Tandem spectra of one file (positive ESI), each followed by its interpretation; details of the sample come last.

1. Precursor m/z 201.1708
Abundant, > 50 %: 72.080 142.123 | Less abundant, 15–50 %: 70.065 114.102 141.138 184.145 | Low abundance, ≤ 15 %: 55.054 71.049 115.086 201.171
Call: Level 3: related to the [M+H]+ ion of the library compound, CCCCCCC(=O)NCCCCN=C(N)N, with -C3H6 (-42.0470 Da). Likely C9H20N4O, observed as [M+H]+. Treat the relationship as a lead only. It comes off at 111 s.
Assigned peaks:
  71.049 C4H7O+
  72.080 C4H10N+
  114.102 C5H12N3+ loss of C4H9NO
  115.086 C5H11N2O+ loss of C4H10N2
  141.138 C8H17N2+ loss of CH4N2O
  142.123 C8H16NO+ loss of CH5N3
  184.145 C9H18N3O+ loss of NH3
  201.171 C9H21N4O+ precursor

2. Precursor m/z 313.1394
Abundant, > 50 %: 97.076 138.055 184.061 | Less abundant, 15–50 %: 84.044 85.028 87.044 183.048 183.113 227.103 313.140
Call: The ion is C14H21N2O6+. It comes off at 98 s.
Assigned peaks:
  84.044 C4H6NO+
  85.028 C4H5O2+
  87.044 C4H7O2+
  97.076 C5H9N2+
  138.055 C7H8NO2+
  183.113 C9H15N2O2+
  184.061 C8H10NO4+
  227.103 C10H15N2O4+ loss of C4H6O2
  313.140 C14H21N2O6+ precursor

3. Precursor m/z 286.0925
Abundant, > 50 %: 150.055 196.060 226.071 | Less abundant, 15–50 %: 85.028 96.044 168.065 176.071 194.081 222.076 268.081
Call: The ion is C12H16NO7+. Likely class: Carboxylic acids and derivatives. It comes off at 95 s.
Assigned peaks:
  85.028 C4H5O2+
  96.044 C5H6NO+
  150.055 C8H8NO2+
  168.065 C8H10NO3+
  176.071 C10H10NO2+
  194.081 C10H12NO3+ loss of C2H4O4
  196.060 C9H10NO4+ loss of C3H6O3
  222.076 C11H12NO4+ loss of CH2O2 + H2O
  226.071 C10H12NO5+ loss of C2H4O2
  268.081 C12H14NO6+ loss of H2O

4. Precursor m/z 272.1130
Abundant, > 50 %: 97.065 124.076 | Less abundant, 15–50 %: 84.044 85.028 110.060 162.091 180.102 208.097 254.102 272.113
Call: Ion C12H18NO6+, likely [M+H]+ of C12H17NO6; structure open. It comes off at 99 s.
Assigned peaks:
  84.044 C4H6NO+
  85.028 C4H5O2+
  97.065 C6H9O+
  110.060 C6H8NO+
  124.076 C7H10NO+
  162.091 C10H12NO+
  180.102 C10H14NO2+ loss of C2H4O4
  208.097 C11H14NO3+ loss of CH2O2 + H2O
  254.102 C12H16NO5+ loss of H2O
  272.113 C12H18NO6+ precursor

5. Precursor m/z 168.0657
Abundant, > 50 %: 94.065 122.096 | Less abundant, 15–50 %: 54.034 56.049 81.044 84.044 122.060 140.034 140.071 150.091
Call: The ion is C8H10NO3+. Co-elutes with scan 3, which gives this ion as a fragment: possibly formed in the source. It comes off at 91 s.
Assigned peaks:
  54.034 C3H4N+
  56.049 C3H6N+
  84.044 C4H6NO+ loss of C4H4O2
  94.065 C6H8N+ loss of C2H2O3
  122.060 C7H8NO+ loss of CH2O2
  140.034 C6H6NO3+ loss of C2H4
  140.071 C7H10NO2+ loss of CO

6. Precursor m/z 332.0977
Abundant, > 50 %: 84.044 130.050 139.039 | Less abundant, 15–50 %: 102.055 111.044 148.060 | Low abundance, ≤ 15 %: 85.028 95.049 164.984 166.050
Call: The ion is C13H18NO9+. Likely class: Carboxylic acids and derivatives. It comes off at 101 s.
Assigned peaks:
  84.044 C4H6NO+
  85.028 C4H5O2+
  95.049 C6H7O+
  102.055 C4H8NO2+
  111.044 C6H7O2+
  130.050 C5H8NO3+
  139.039 C7H7O3+
  148.060 C5H10NO4+
  166.050 C8H8NO3+

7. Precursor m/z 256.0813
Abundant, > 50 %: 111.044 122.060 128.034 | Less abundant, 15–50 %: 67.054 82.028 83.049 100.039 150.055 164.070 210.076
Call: The ion is C11H14NO6+. It comes off at 106 s.
Assigned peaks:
  67.054 C5H7+
  82.028 C4H4NO+
  83.049 C5H7O+
  100.039 C4H6NO2+
  111.044 C6H7O2+
  122.060 C7H8NO+
  128.034 C5H6NO3+
  150.055 C8H8NO2+
  164.070 C9H10NO2+ loss of C2H4O4
  210.076 C10H12NO4+ loss of CH2O2

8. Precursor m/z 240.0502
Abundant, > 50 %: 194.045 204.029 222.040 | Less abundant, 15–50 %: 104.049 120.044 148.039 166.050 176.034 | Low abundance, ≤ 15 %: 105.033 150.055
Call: The ion is C10H10NO6+. It comes off at 93 s.
Assigned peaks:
  104.049 C7H6N+
  105.033 C7H5O+
  120.044 C7H6NO+
  148.039 C8H6NO2+ loss of C2H4O4
  150.055 C8H8NO2+ loss of C2H2O4
  166.050 C8H8NO3+ loss of C2H2O3
  176.034 C9H6NO3+ loss of CH2O2 + H2O
  194.045 C9H8NO4+ loss of CH2O2
  204.029 C10H6NO4+ loss of 2 H2O
  222.040 C10H8NO5+ loss of H2O

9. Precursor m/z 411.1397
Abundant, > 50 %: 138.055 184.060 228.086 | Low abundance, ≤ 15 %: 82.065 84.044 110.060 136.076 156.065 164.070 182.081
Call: Formula only (level 4): C18H22N2O9, [M+H]+. It comes off at 104 s.
Assigned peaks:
  82.065 C5H8N+
  84.044 C4H6NO+
  110.060 C6H8NO+
  136.076 C8H10NO+
  138.055 C7H8NO2+
  156.065 C7H10NO3+
  164.070 C9H10NO2+
  182.081 C9H12NO3+
  184.060 C8H10NO4+
  228.086 C10H14NO5+

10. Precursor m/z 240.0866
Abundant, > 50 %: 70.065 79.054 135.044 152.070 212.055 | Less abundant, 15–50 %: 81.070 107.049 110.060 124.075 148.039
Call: The ion is C11H14NO5+. It comes off at 103 s.
Assigned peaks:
  70.065 C4H8N+
  79.054 C6H7+
  81.070 C6H9+
  107.049 C7H7O+
  110.060 C6H8NO+
  124.075 C7H10NO+
  135.044 C8H7O2+
  148.039 C8H6NO2+ loss of C3H8O3
  152.070 C8H10NO2+ loss of C3H4O3
  212.055 C9H10NO5+ loss of C2H4

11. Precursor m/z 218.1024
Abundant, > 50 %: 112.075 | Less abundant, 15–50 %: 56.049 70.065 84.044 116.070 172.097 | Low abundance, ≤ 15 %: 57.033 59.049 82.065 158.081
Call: Ion C9H16NO5+, likely [M+H]+ of C9H15NO5; structure open. It comes off at 107 s.
Assigned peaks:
  56.049 C3H6N+
  57.033 C3H5O+
  59.049 C3H7O+
  70.065 C4H8N+
  82.065 C5H8N+
  84.044 C4H6NO+
  112.075 C6H10NO+
  116.070 C5H10NO2+
  158.081 C7H12NO3+ loss of C2H4O2
  172.097 C8H14NO3+ loss of CH2O2

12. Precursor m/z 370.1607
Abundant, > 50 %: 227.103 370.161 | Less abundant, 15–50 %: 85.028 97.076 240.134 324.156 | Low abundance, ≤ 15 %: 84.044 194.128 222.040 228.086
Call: Best ion formula, uncertain: C16H24N3O7+. It comes off at 106 s.
Assigned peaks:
  84.044 C4H6NO+
  85.028 C4H5O2+
  97.076 C5H9N2+
  194.128 C10H16N3O+
  227.103 C10H15N2O4+
  228.086 C10H14NO5+
  240.134 C11H18N3O3+
  324.156 C15H22N3O5+ loss of CH2O2
  370.161 C16H24N3O7+ precursor

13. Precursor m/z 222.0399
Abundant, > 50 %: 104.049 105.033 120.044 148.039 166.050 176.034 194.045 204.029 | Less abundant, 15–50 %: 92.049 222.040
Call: The ion is C10H8NO5+. May be an in-source fragment of scan 8. It comes off at 91 s.
Assigned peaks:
  92.049 C6H6N+
  104.049 C7H6N+
  105.033 C7H5O+
  120.044 C7H6NO+
  148.039 C8H6NO2+ loss of C2H2O3
  166.050 C8H8NO3+ loss of C2O2
  176.034 C9H6NO3+ loss of CH2O2
  194.045 C9H8NO4+ loss of CO
  204.029 C10H6NO4+ loss of H2O
  222.040 C10H8NO5+ precursor

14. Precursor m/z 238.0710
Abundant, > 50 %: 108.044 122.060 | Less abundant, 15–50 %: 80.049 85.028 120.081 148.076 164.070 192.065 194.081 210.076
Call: Ion C11H12NO5+, likely [M+H]+ of C11H11NO5; structure open. It comes off at 107 s.
Assigned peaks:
  80.049 C5H6N+
  85.028 C4H5O2+
  108.044 C6H6NO+
  120.081 C8H10N+
  122.060 C7H8NO+
  148.076 C9H10NO+ loss of C2H2O4
  164.070 C9H10NO2+ loss of C2H2O3
  192.065 C10H10NO3+ loss of CH2O2
  194.081 C10H12NO3+ loss of CO2
  210.076 C10H12NO4+ loss of CO

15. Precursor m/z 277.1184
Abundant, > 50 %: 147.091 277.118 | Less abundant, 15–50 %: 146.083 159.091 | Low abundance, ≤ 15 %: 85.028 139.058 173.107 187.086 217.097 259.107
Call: Ion C14H17N2O4+, likely [M+H]+ of C14H16N2O4; structure open. It comes off at 107 s.
Assigned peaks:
  85.028 C4H5O2+
  146.083 C9H10N2+•
  147.091 C9H11N2+
  159.091 C10H11N2+
  173.107 C11H13N2+
  187.086 C11H11N2O+ loss of C3H6O3
  217.097 C12H13N2O2+ loss of C2H4O2
  259.107 C14H15N2O3+ loss of H2O
  277.118 C14H17N2O4+ precursor
Ranked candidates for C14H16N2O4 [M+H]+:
  Cc1cc2ncn(C(CCC(=O)O)C(=O)O)c2cc1C (in silico): 0.15
  something else: 0.85

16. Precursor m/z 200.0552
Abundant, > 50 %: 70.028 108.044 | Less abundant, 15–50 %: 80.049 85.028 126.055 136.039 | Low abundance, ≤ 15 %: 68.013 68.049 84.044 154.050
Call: Ion C8H10NO5+, likely [M+H]+ of C8H9NO5; structure open. It comes off at 105 s.
Assigned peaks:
  68.013 C3H2NO+
  68.049 C4H6N+
  70.028 C3H4NO+
  80.049 C5H6N+
  84.044 C4H6NO+
  85.028 C4H5O2+
  108.044 C6H6NO+ loss of C2H4O4
  126.055 C6H8NO2+ loss of C2H2O3
  136.039 C7H6NO2+ loss of CH2O2 + H2O
  154.050 C7H8NO3+ loss of CH2O2
Ranked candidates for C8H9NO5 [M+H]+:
  Clavulanic acid, O=C(O)C1C(=CCO)OC2CC(=O)N21: 0.36
  2-[6-(carboxymethyl)-2H-1,4-oxazin-3-yl]acetic acid, O=C(O)CC1=CN=C(CC(=O)O)CO1: 0.14
  2-(prop-2-ynoylamino)pentanedioic acid, C#CC(=O)NC(CCC(=O)O)C(=O)O: 0.09
  O=CC=C1NC(CCC(=O)O)C(=O)O1: 0.07
  something else: 0.34

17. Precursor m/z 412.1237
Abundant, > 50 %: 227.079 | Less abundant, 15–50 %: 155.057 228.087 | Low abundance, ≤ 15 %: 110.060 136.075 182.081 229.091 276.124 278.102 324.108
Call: Ion C18H22NO10+, likely [M+H]+ of C18H21NO10; structure open. It comes off at 92 s.
Assigned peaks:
  110.060 C6H8NO+
  136.075 C8H10NO+
  155.057 C7H9NO3+•
  182.081 C9H12NO3+
  227.079 C10H13NO5+•
  228.087 C10H14NO5+
  278.102 C14H16NO5+
  324.108 C15H18NO7+ loss of C3H4O3

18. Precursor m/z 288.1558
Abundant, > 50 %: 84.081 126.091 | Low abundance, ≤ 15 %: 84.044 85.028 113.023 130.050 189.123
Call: Ion C12H22N3O5+, likely [M+H]+ of C12H21N3O5; structure open. Likely class: Carboxylic acids and derivatives. It comes off at 96 s.
Assigned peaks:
  84.044 C4H6NO+
  84.081 C5H10N+
  126.091 C7H12NO+
  130.050 C5H8NO3+
  189.123 C8H17N2O3+ loss of C4H5NO2
Ranked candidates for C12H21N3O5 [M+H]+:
  CC(=O)NCCCCC(NC(=O)CNC(C)=O)C(=O)O (in silico): 0.18
  something else: 0.82

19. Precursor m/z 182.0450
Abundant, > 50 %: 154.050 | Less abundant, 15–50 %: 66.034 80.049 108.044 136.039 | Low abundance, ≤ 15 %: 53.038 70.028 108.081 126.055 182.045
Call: The ion is C8H8NO4+. Likely class: Pyridines and derivatives. It comes off at 97 s.
Assigned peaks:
  53.038 C4H5+
  66.034 C4H4N+
  70.028 C3H4NO+
  80.049 C5H6N+
  108.044 C6H6NO+ loss of C2H2O3
  126.055 C6H8NO2+ loss of C2O2
  136.039 C7H6NO2+ loss of CH2O2
  154.050 C7H8NO3+ loss of CO
  182.045 C8H8NO4+ precursor

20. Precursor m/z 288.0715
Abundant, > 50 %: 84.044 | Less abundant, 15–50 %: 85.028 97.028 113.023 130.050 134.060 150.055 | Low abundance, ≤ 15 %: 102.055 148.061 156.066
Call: Best ion formula, uncertain: C11H14NO8+. Likely class: Carboxylic acids and derivatives. It comes off at 110 s.
Assigned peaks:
  84.044 C4H6NO+
  85.028 C4H5O2+
  97.028 C5H5O2+
  102.055 C4H8NO2+
  113.023 C5H5O3+
  130.050 C5H8NO3+
  134.060 C8H8NO+
  148.061 C5H10NO4+
  150.055 C8H8NO2+
  156.066 C7H10NO3+

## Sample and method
Source: Amycolatopsis japonicum
Instrument: Orbitrap ID-X
Preparation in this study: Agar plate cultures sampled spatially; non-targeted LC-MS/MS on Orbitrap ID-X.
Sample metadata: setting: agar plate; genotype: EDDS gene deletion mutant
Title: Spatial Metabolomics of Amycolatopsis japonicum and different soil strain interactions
